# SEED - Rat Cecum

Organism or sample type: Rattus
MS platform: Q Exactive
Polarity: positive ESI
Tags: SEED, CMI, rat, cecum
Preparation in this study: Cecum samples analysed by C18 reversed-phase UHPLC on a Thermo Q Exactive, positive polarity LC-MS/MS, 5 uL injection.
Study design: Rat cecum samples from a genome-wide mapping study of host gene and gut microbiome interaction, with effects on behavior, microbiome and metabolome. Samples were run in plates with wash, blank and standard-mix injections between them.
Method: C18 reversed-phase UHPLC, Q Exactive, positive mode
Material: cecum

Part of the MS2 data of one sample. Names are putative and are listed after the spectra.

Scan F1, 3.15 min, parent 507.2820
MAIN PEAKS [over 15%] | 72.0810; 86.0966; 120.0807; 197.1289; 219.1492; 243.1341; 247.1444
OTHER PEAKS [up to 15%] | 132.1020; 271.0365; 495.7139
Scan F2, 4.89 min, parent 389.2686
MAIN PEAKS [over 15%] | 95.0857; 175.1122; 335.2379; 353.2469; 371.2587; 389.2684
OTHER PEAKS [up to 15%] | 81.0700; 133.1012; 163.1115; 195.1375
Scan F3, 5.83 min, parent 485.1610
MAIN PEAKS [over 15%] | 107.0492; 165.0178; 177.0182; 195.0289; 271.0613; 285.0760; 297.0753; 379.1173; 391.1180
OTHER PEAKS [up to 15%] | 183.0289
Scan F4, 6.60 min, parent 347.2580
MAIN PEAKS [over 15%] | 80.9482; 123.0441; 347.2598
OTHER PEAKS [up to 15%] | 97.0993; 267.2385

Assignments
F1 (507.2820): Ion C25H39N4O7+, likely [M+H]+ of C25H38N4O7; structure open.
Assigned peaks: 72.0810 C4H10N+; 86.0966 C5H12N+; 120.0807 C8H10N+; 132.1020 C6H14NO2+; 197.1289 C10H17N2O2+; 219.1492 C13H19N2O+; 243.1341 C11H19N2O4+; 247.1444 C14H19N2O2+
F2 (389.2686): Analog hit: Hyodeoxycholic acid | CC(CCC(=O)O)C1CCC2C3CC(O)C4CC(O)CCC4(C)C3CCC12C | [M+H-H2O]+ | delta +13.9793 | +O -H2. Ion formula C24H37O4+. Treat the relationship as a lead only.
Assigned peaks: 81.0700 C6H9+; 95.0857 C7H11+; 133.1012 C10H13+; 163.1115 C11H15O+; 175.1122 C12H15O+; 195.1375 C12H19O2+ loss of C12H18O2; 335.2379 C24H31O+ loss of 3 H2O; 353.2469 C24H33O2+ loss of 2 H2O; 371.2587 C24H35O3+ loss of H2O; 389.2684 precursor
F3 (485.1610): Ion C29H25O7+, likely [M+H]+ of C29H24O7; structure open.
Assigned peaks: 107.0492 C7H7O+; 165.0178 C8H5O4+; 177.0182 C9H5O4+; 183.0289 C8H7O5+; 195.0289 C9H7O5+; 285.0760 C16H13O5+; 297.0753 C17H13O5+ loss of C12H12O2; 379.1173 C22H19O6+ loss of C7H6O; 391.1180 C23H19O6+ loss of C6H6O
F4 (347.2580): The ion is C22H35O3+. Confidence 0.92.
Assigned peaks: 123.0441 C7H7O2+; 347.2598 precursor
